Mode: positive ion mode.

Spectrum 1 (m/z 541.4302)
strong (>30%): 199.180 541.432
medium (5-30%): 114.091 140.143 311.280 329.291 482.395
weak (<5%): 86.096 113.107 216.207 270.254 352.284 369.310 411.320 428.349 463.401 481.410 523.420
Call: Ion C29H57N4O5+, likely [M+H]+ of C29H56N4O5; structure open. Confidence 0.96. Retention 4.0 min.
Assigned peaks: 113.107 C6H13N2+; 114.091 C6H12NO+; 140.143 C9H18N+; 199.180 C11H23N2O+; 311.280 C17H35N4O+; 329.291 C17H37N4O2+; 352.284 C21H38NO3+; 428.349 C23H46N3O4+; 482.395 C27H52N3O4+ (C2H5NO lost); 523.420 C29H55N4O4+ (H2O lost); 541.432 C29H57N4O5+ (precursor)

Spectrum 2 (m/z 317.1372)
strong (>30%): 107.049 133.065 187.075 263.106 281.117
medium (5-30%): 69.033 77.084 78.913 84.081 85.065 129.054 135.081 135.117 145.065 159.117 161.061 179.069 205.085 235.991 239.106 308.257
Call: Ion C18H21O5+, likely [M+H]+ of C18H20O5; structure open. Confidence 0.95. Retention 3.8 min.
Assigned peaks: 69.033 C4H5O+; 85.065 C5H9O+; 107.049 C7H7O+; 129.054 C6H9O3+; 133.065 C9H9O+; 135.081 C9H11O+; 135.117 C10H15+; 145.065 C10H9O+; 159.117 C12H15+; 161.061 C10H9O2+; 179.069 C10H11O3+; 187.075 C12H11O2+; 205.085 C12H13O3+; 239.106 C16H15O2+ (C2H6O3 lost); 263.106 C18H15O2+ (3 H2O lost); 281.117 C18H17O3+ (2 H2O lost)

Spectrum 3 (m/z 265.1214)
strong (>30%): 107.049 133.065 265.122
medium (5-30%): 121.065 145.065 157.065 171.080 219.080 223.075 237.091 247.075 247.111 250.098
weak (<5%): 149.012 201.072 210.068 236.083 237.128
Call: Composition C18H17O2+; not identified further. Confidence 1.00. Retention 3.7 min.
Structure candidates, most likely first: 5,6,11,12-tetrahydrochrysene-2,8-diol, Oc1ccc2c(c1)CCC1=C2CCc2cc(O)ccc21 as [M+H]+: 0.06; 3'-methyl-2,2'-spirobi[1,3-dihydroindene]-1',5,5'-triol, CC1c2cc(O)ccc2C(O)C12Cc1ccc(O)cc1C2 as [M+H-H2O]+: 0.04; other: 0.90
Assigned peaks: 107.049 C7H7O+; 121.065 C8H9O+; 133.065 C9H9O+; 145.065 C10H9O+; 157.065 C11H9O+; 171.080 C12H11O+ (C6H6O lost); 219.080 C16H11O+ (C2H6O lost); 223.075 C15H11O2+ (C3H6 lost); 237.091 C16H13O2+ (C2H4 lost); 247.111 C18H15O+ (H2O lost); 265.122 C18H17O2+ (precursor)

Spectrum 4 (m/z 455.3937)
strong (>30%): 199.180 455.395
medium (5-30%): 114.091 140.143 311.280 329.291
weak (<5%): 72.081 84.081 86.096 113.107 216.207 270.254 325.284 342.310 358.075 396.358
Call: Ion formula probably C25H51N4O3+. Confidence 0.86. Retention 4.1 min.
Assigned peaks: 113.107 C6H13N2+; 114.091 C6H12NO+; 140.143 C9H18N+; 199.180 C11H23N2O+; 311.280 C17H35N4O+; 325.284 C19H37N2O2+; 329.291 C17H37N4O2+; 342.310 C19H40N3O2+; 396.358 C23H46N3O2+ (C2H5NO lost); 455.395 C25H51N4O3+ (precursor)

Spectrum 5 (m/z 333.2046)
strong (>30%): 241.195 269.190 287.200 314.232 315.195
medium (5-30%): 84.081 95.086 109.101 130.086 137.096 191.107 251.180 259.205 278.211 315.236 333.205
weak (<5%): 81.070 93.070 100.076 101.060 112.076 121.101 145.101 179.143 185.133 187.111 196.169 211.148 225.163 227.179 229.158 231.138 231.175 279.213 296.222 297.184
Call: Composition C20H29O4+; not identified further. Confidence 1.00. Retention 3.7 min.
Assigned peaks: 95.086 C7H11+; 109.101 C8H13+; 137.096 C9H13O+; 187.111 C13H15O+; 191.107 C12H15O2+; 231.138 C15H19O2+; 241.195 C18H25+ (C2H4O4 lost); 259.205 C18H27O+ (C2H2O3 lost); 269.190 C19H25O+ (CH2O2 + H2O lost); 287.200 C19H27O2+ (CH2O2 lost); 315.195 C20H27O3+ (H2O lost); 333.205 C20H29O4+ (precursor)

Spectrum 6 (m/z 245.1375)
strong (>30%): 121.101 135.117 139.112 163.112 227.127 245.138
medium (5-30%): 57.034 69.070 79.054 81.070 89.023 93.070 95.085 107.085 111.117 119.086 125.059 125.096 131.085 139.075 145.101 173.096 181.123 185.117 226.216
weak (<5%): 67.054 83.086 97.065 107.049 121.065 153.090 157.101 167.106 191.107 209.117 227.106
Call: Ion C12H21O5+, likely [M+H]+ of C12H20O5; structure open. Confidence 0.93. Retention 4.0 min.
Structure candidates for C12H20O5 [M+H]+, most likely first: Pandangolide 1a, CC1CCCCCC(O)C(=O)C(O)CC(=O)O1: 0.09; 6-[5-(carboxymethyl)oxolan-2-yl]hexanoic acid, O=C(O)CCCCCC1CCC(CC(=O)O)O1: 0.05; O=C(O)CCCCCCCC1OC(=O)CC1O: 0.03; other: 0.83
Assigned peaks: 57.034 C3H5O+; 69.070 C5H9+; 79.054 C6H7+; 81.070 C6H9+; 89.023 C3H5O3+; 93.070 C7H9+; 95.085 C7H11+; 107.085 C8H11+; 111.117 C8H15+; 119.086 C9H11+; 121.101 C9H13+; 125.059 C7H9O2+; 125.096 C8H13O+; 131.085 C10H11+; 135.117 C10H15+; 139.075 C8H11O2+; 139.112 C9H15O+; 145.101 C11H13+; 163.112 C11H15O+ (CH6O4 lost); 173.096 C12H13O+ (H8O4 lost); 181.123 C11H17O2+ (CH2O2 + H2O lost); 185.117 C10H17O3+ (C2H4O2 lost); 191.107 C12H15O2+ (3 H2O lost); 227.127 C12H19O4+ (H2O lost); 245.138 C12H21O5+ (precursor)

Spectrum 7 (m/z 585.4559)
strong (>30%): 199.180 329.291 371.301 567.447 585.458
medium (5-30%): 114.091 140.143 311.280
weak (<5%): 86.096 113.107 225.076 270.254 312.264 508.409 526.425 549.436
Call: Ion formula probably C31H61N4O6+. Confidence 0.77. Retention 4.1 min.
Assigned peaks: 113.107 C6H13N2+; 114.091 C6H12NO+; 140.143 C9H18N+; 199.180 C11H23N2O+; 225.076 C11H13O5+; 311.280 C17H35N4O+; 329.291 C17H37N4O2+; 371.301 C19H39N4O3+; 549.436 C31H57N4O4+ (2 H2O lost); 567.447 C31H59N4O5+ (H2O lost); 585.458 C31H61N4O6+ (precursor)

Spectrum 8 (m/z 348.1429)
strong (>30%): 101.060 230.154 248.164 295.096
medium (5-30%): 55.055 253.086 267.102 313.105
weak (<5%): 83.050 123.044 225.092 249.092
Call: Composition C18H22NO6+; not identified further. Confidence 0.99. Retention 3.9 min.
Assigned peaks: 55.055 C4H7+; 101.060 C5H9O2+; 230.154 C15H20NO+; 248.164 C15H22NO2+ (C3O4 lost); 253.086 C16H13O3+ (C2H9NO3 lost); 267.102 C17H15O3+ (CH7NO3 lost); 295.096 C18H15O4+ (2 H2O + NH3 lost)

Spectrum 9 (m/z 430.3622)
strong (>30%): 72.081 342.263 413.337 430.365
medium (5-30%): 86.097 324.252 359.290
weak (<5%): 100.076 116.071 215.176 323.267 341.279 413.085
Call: Ion C23H48N3O4+, likely [M+H]+ of C23H47N3O4; structure open. Confidence 0.95. Retention 3.8 min.
Assigned peaks: 72.081 C4H10N+; 86.097 C5H12N+; 215.176 C11H23N2O2+; 342.263 C19H36NO4+ (C4H12N2 lost); 359.290 C19H39N2O4+ (C4H9N lost); 413.337 C23H45N2O4+ (NH3 lost); 430.365 C23H48N3O4+ (precursor)

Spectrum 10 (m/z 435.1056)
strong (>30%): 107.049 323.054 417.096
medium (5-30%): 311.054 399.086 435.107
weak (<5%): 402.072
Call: Composition C24H19O8+; not identified further. Confidence 1.00. Retention 4.2 min.
Assigned peaks: 107.049 C7H7O+; 311.054 C17H11O6+; 323.054 C18H11O6+; 399.086 C24H15O6+ (2 H2O lost); 417.096 C24H17O7+ (H2O lost); 435.107 C24H19O8+ (precursor)

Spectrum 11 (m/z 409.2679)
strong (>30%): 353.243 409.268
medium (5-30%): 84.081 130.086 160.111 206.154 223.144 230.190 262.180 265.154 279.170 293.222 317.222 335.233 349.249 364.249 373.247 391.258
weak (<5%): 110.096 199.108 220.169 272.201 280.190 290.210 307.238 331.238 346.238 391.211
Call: Ion C22H37N2O5+, likely [M+H]+ of C22H36N2O5; structure open. Confidence 0.82. Retention 4.3 min.
Assigned peaks: 84.081 C5H10N+; 130.086 C6H12NO2+; 160.111 C11H14N+; 206.154 C13H20NO+; 223.144 C12H19N2O2+; 230.190 C16H24N+; 262.180 C16H24NO2+; 265.154 C14H21N2O3+; 279.170 C15H23N2O3+; 280.190 C16H26NO3+; 293.222 C17H29N2O2+; 317.222 C19H29N2O2+ (C3H8O3 lost); 335.233 C19H31N2O3+ (C3H6O2 lost); 349.249 C20H33N2O3+ (C2H4O2 lost); 353.243 C19H33N2O4+ (C3H4O lost); 364.249 C21H34NO4+ (CH3NO lost); 373.247 C22H33N2O3+ (2 H2O lost); 391.258 C22H35N2O4+ (H2O lost); 409.268 C22H37N2O5+ (precursor)

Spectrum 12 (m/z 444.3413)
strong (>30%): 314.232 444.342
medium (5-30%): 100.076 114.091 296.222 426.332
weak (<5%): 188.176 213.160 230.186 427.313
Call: Level 4: C23H45N3O5 | [M+H]+. Retention 3.9 min.
Assigned peaks: 100.076 C5H10NO+; 114.091 C6H12NO+; 296.222 C17H30NO3+; 314.232 C17H32NO4+; 426.332 C23H44N3O4+ (H2O lost); 444.342 C23H46N3O5+ (precursor)

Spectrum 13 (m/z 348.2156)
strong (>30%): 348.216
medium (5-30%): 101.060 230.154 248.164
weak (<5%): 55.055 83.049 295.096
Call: Ion formula probably C20H30NO4+. Confidence 0.89. Retention 3.9 min.
Assigned peaks: 55.055 C4H7+; 83.049 C5H7O+; 101.060 C5H9O2+; 230.154 C15H20NO+; 248.164 C15H22NO2+; 348.216 C20H30NO4+ (precursor)

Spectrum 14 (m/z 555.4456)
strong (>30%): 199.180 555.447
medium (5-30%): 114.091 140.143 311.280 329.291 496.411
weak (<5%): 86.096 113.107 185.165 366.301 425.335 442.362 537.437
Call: Ion C30H59N4O5+, likely [M+H]+ of C30H58N4O5; structure open. Likely class: Fatty Acyls. Confidence 0.97. Retention 4.2 min.
Structure candidates for C30H58N4O5 [M+H]+, most likely first: CC(=O)NCCCCNCCCCCN(CCCCNC(C)=O)C(=O)CCCCCCCCCCCC(=O)O (in silico): 0.12; CC(=O)NCCCCNCCCCCNC(=O)CCCCCNC(=O)CCCCCCCCCCCC(=O)O (in silico): 0.04; other: 0.84
Assigned peaks: 113.107 C6H13N2+; 114.091 C6H12NO+; 140.143 C9H18N+; 199.180 C11H23N2O+; 311.280 C17H35N4O+; 329.291 C17H37N4O2+; 496.411 C28H54N3O4+ (C2H5NO lost); 537.437 C30H57N4O4+ (H2O lost); 555.447 C30H59N4O5+ (precursor)

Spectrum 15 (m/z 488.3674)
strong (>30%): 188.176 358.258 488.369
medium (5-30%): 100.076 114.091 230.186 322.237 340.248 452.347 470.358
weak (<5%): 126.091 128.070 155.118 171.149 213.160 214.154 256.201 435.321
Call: Ion C25H50N3O6+, likely [M+H]+ of C25H49N3O6; structure open. Confidence 0.81. Retention 3.9 min.
Assigned peaks: 100.076 C5H10NO+; 114.091 C6H12NO+; 155.118 C8H15N2O+; 171.149 C9H19N2O+; 188.176 C9H22N3O+; 230.186 C11H24N3O2+; 340.248 C19H34NO4+; 358.258 C19H36NO5+; 452.347 C25H46N3O4+ (2 H2O lost); 470.358 C25H48N3O5+ (H2O lost); 488.369 C25H50N3O6+ (precursor)

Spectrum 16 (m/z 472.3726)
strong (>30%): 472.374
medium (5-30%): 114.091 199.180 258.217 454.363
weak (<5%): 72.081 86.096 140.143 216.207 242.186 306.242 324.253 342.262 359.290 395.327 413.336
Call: Ion C25H50N3O5+, likely [M+H]+ of C25H49N3O5; structure open. Confidence 0.82. Retention 4.0 min.
Assigned peaks: 72.081 C4H10N+; 86.096 C5H12N+; 114.091 C6H12NO+; 140.143 C9H18N+; 199.180 C11H23N2O+; 216.207 C11H26N3O+; 242.186 C12H24N3O2+; 258.217 C13H28N3O2+; 324.253 C19H34NO3+; 359.290 C19H39N2O4+; 395.327 C23H43N2O3+ (C2H7NO2 lost); 413.336 C23H45N2O4+ (C2H5NO lost); 454.363 C25H48N3O4+ (H2O lost); 472.374 C25H50N3O5+ (precursor)

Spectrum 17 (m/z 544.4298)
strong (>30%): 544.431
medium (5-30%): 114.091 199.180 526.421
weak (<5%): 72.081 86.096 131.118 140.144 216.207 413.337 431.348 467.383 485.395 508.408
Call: Ion formula probably C29H58N3O6+. Confidence 0.79. Retention 3.9 min.
Assigned peaks: 72.081 C4H10N+; 86.096 C5H12N+; 114.091 C6H12NO+; 131.118 C6H15N2O+; 140.144 C9H18N+; 199.180 C11H23N2O+; 216.207 C11H26N3O+; 413.337 C23H45N2O4+; 431.348 C23H47N2O5+; 467.383 C27H51N2O4+ (C2H7NO2 lost); 485.395 C27H53N2O5+ (C2H5NO lost); 526.421 C29H56N3O5+ (H2O lost); 544.431 C29H58N3O6+ (precursor)

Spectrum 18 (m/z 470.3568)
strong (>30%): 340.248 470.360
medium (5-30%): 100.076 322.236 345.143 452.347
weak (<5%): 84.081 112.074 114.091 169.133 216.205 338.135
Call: Formula only (level 4): C25H47N3O5, [M+H]+. Retention 4.2 min.
Assigned peaks: 100.076 C5H10NO+; 169.133 C9H17N2O+; 322.236 C19H32NO3+; 340.248 C19H34NO4+; 452.347 C25H46N3O4+ (H2O lost); 470.360 C25H48N3O5+ (precursor)

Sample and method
Organism: Elephas maximus
Instrument: Q Exactive
Preparation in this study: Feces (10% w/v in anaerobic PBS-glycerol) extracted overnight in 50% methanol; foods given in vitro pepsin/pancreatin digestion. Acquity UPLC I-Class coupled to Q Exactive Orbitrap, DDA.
Material: feces
Extract: 50% methanol
Method: LC-MS/MS, Q Exactive, DDA
Project: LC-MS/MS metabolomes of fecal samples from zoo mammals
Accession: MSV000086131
